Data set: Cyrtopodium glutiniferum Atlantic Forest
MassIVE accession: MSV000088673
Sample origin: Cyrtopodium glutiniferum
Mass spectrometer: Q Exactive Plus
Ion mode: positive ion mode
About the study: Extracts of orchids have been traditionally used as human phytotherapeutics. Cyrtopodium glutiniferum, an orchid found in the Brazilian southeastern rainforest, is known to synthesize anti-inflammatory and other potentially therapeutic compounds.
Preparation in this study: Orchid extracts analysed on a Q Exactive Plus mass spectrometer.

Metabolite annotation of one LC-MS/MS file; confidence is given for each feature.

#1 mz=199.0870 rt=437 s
74.097: 149
93.071: 49
100.076: 47
154.066: 52 C11H8N+ (loss of CH3NO)
181.077: 999 C12H9N2+ (loss of H2O)
182.080: 195
199.087: 654 precursor
-> Ion C12H11N2O+, likely [M+H]+ of C12H10N2O; structure open. Confidence 0.97.
Chance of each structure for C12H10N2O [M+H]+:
OCc1nccc2c1[nH]c1ccccc12, p=0.18
9H-pyrido[3,4-b]indol-3-ylmethanol, OCc1cc2c(cn1)[nH]c1ccccc12, p=0.09
something else, p=0.73

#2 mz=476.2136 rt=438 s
70.066: 51
101.061: 56 C5H9O2+
125.060: 107 C7H9O2+
137.060: 999 C8H9O2+
138.064: 92
-> Ion C21H34NO11+, likely [M+NH4]+ of C21H30O11; structure open. Confidence 0.99.

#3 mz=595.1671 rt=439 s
85.029: 203 C4H5O2+
86.097: 236 C5H12N+
121.029: 194
167.071: 313
189.053: 882
255.102: 340
295.061: 766
307.060: 437
308.068: 188 C16H10N3O4+
321.077: 211
325.072: 999
326.075: 215
337.071: 668
349.072: 282
351.090: 202
379.081: 485
391.084: 405
409.095: 226 C23H13N4O4+
421.095: 205 C24H13N4O4+
427.104: 206
457.115: 889
458.119: 190
475.125: 225
499.127: 195 C25H14F3N8O+ (loss of C2H8O4)
529.137: 211 C26H16F3N8O2+ (loss of CH6O3)
559.147: 337 C27H18F3N8O3+ (loss of 2 H2O)
577.154: 796
578.161: 213
-> Formula only (level 4): ion C27H22F3N8O5+; adduct uncertain.

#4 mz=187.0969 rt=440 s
67.055: 48 C5H7+
69.034: 104 C4H5O+
79.055: 199 C6H7+
81.034: 220 C5H5O+
81.071: 326 C6H9+
85.029: 195 C4H5O2+
88.022: 55
95.050: 31
95.086: 559 C7H11+ (loss of C2H4O4)
96.090: 46
99.045: 36
105.071: 125 C8H9+ (loss of CH6O4)
109.029: 44 C6H5O2+ (loss of C3H10O2)
118.066: 33
123.081: 999 C8H11O+ (loss of CH2O2 + H2O)
124.084: 123
127.040: 97 C6H7O3+ (loss of C3H8O)
141.092: 168 C8H13O2+ (loss of CH2O2)
146.061: 97
151.076: 183 C9H11O2+ (loss of 2 H2O)
169.086: 78 C9H13O3+ (loss of H2O)
170.081: 37
187.099: 69 precursor
-> Composition C9H15O4+; not identified further. Confidence 1.00.

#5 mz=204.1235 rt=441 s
57.071: 125 C4H9+
61.029: 104 C2H5O2+
69.034: 398 C4H5O+
79.055: 143 C6H7+
81.034: 310 C5H5O+
81.071: 306 C6H9+
84.045: 248
85.029: 655 C4H5O2+
95.086: 370 C7H11+
97.029: 522 C5H5O2+
99.045: 174 C5H7O2+
105.071: 152 C8H9+ (loss of CH9NO4)
109.029: 327 C6H5O2+ (loss of C3H13NO2)
123.081: 999 C8H11O+ (loss of CH7NO3)
124.084: 103
126.055: 163
127.040: 340 C6H7O3+ (loss of C3H11NO)
141.091: 350 C8H13O2+ (loss of CH5NO2)
144.066: 100
146.060: 98
149.024: 767
151.076: 241 C9H11O2+ (loss of 2 H2O + NH3)
169.087: 241 C9H13O3+ (loss of H2O + NH3)
177.091: 277
187.062: 143
187.099: 588
188.072: 128
188.100: 131
-> Composition C9H18NO4+; not identified further. Confidence 0.93.

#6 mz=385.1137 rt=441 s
57.034: 78 C3H5O+
69.034: 176 C4H5O+
73.029: 160 C3H5O2+
85.029: 326 C4H5O2+
91.055: 999 C7H7+
97.029: 331 C5H5O2+
107.050: 74 C7H7O+
109.029: 179 C6H5O2+
115.040: 348 C5H7O3+
117.071: 247 C9H9+
125.024: 81 C6H5O3+
127.039: 172 C6H7O3+
133.050: 203 C5H9O4+
145.050: 87 C6H9O4+
145.065: 412 C10H9O+
161.045: 85 C6H9O5+
161.060: 274 C10H9O2+
167.071: 143 C9H11O3+
179.055: 118 C6H11O6+
179.071: 417 C10H11O3+
189.055: 157 C11H9O3+
201.055: 656 C12H9O3+
202.059: 82
207.066: 76 C11H11O4+
231.065: 67
321.099: 277 C16H17O7+ (loss of CH2O2 + H2O)
367.109: 74
369.118: 77
-> Tentative composition C17H21O10+. Confidence 0.82.

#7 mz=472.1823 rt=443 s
70.066: 123 C4H8N+
72.082: 160 C4H10N+
84.045: 100 C4H6NO+
86.061: 190 C4H8NO+
86.097: 318 C5H12N+
87.045: 225 C4H7O2+
91.055: 325 C7H7+
97.029: 144 C5H5O2+
98.061: 390 C5H8NO+
107.050: 120 C7H7O+
116.071: 100 C5H10NO2+
117.071: 90 C9H9+
128.071: 115 C6H10NO2+
137.060: 119 C8H9O2+
147.077: 121
176.071: 297 C10H10NO2+
182.082: 107 C9H12NO3+
194.082: 652 C10H12NO3+
212.092: 171 C10H14NO4+
230.103: 139
273.096: 90
311.148: 98
429.213: 94
436.161: 347 C21H26NO9+ (loss of 2 H2O)
437.166: 90
454.172: 760 C21H28NO10+ (loss of H2O)
455.177: 272
472.182: 999 precursor
-> Composition C21H30NO11+; not identified further. Confidence 0.94.

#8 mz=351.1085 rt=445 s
69.034: 247 C4H5O+
71.050: 41 C4H7O+
81.034: 253 C5H5O+
85.029: 208 C4H5O2+
86.097: 48
91.055: 999 C7H7+
92.058: 80
97.029: 844 C5H5O2+
98.032: 38
99.045: 102 C5H7O2+
103.055: 62 C8H7+
109.029: 275 C6H5O2+
115.055: 45 C9H7+
117.071: 286 C9H9+
127.040: 372 C6H7O3+
136.076: 178
145.050: 147 C6H9O4+
145.065: 420 C10H9O+
146.069: 59
161.060: 125 C10H9O2+
171.045: 80 C11H7O2+
179.071: 302 C10H11O3+
189.055: 214 C11H9O3+
193.098: 143
207.066: 56 C11H11O4+
249.062: 53 C9H13O8+
333.098: 115 C17H17O7+ (loss of H2O)
351.107: 112 precursor
-> Composition C17H19O8+; not identified further. Confidence 0.99.

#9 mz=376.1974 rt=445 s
69.071: 113 C5H9+
70.066: 243
72.082: 91
73.066: 46 C4H9O+
81.034: 42 C5H5O+
84.082: 334
85.029: 165 C4H5O2+
85.085: 56
86.097: 51
91.055: 45 C7H7+
107.050: 999 C7H7O+
108.053: 90
119.049: 101 C8H7O+
120.081: 96
121.065: 44 C8H9O+
124.076: 52
137.060: 512 C8H9O2+
138.064: 50
145.050: 47 C6H9O4+
146.097: 52
161.061: 43 C10H9O2+
161.096: 199 C11H13O+
179.071: 51 C10H11O3+
179.107: 177 C11H15O2+
181.050: 81 C9H9O4+
243.089: 144
243.150: 46
253.129: 110 C10H21O7+
-> Composition C17H30NO8+; not identified further. Confidence 1.00.

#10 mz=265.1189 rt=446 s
70.066: 73 C4H8N+
81.034: 151 C5H5O+
87.056: 76 C3H7N2O+
88.040: 87 C3H6NO2+
91.055: 999 C7H7+
103.055: 63 C8H7+
105.071: 338 C8H9+
107.050: 83 C7H7O+
109.029: 619 C6H5O2+
117.070: 329 C9H9+
120.081: 69 C8H10N+
123.044: 56 C7H7O2+
133.063: 90
140.071: 53 C7H10NO2+
145.065: 594 C10H9O+
161.060: 74 C10H9O2+
171.044: 31
178.087: 57 C10H12NO2+ (loss of C3H5NO2)
179.071: 366 C10H11O3+ (loss of C3H6N2O)
188.108: 61 C12H14NO+ (loss of CH3NO3)
189.055: 331 C11H9O3+ (loss of C2H8N2O)
206.118: 385 C12H16NO2+ (loss of CHNO2)
207.066: 116 C11H11O4+ (loss of C2H6N2)
207.121: 61
247.156: 33
248.092: 215
248.114: 63
248.138: 134
-> Composition C13H17N2O4+; not identified further. Confidence 0.98.

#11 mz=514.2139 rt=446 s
70.066: 672
72.082: 489
84.081: 251
85.029: 517 C4H5O2+
86.097: 999
87.008: 123 C3H3O3+
95.050: 240 C6H7O+
97.029: 288 C5H5O2+
104.107: 265
105.019: 551 C3H5O4+
107.049: 236 C7H7O+
110.072: 359
111.045: 635 C6H7O2+
116.072: 114
123.044: 411 C7H7O2+
127.039: 374 C6H7O3+
145.050: 287 C6H9O4+
155.070: 276 C8H11O3+
156.077: 265
167.071: 573 C9H11O3+
173.093: 128
181.051: 125 C9H9O4+
183.066: 292 C9H11O4+
184.073: 271
231.051: 255 C9H11O7+
249.061: 337 C9H13O8+
375.145: 263
514.207: 270
-> Composition C20H36NO14+; not identified further. Confidence 0.97.

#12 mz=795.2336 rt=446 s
203.053: 67 C6H12NaO6+
247.058: 377 C11H12NaO5+
248.061: 41
363.104: 54 C25H15O3+
409.112: 999 C17H22NaO10+
410.115: 189
-> Composition C34H44NaO20+; not identified further. Confidence 0.97.
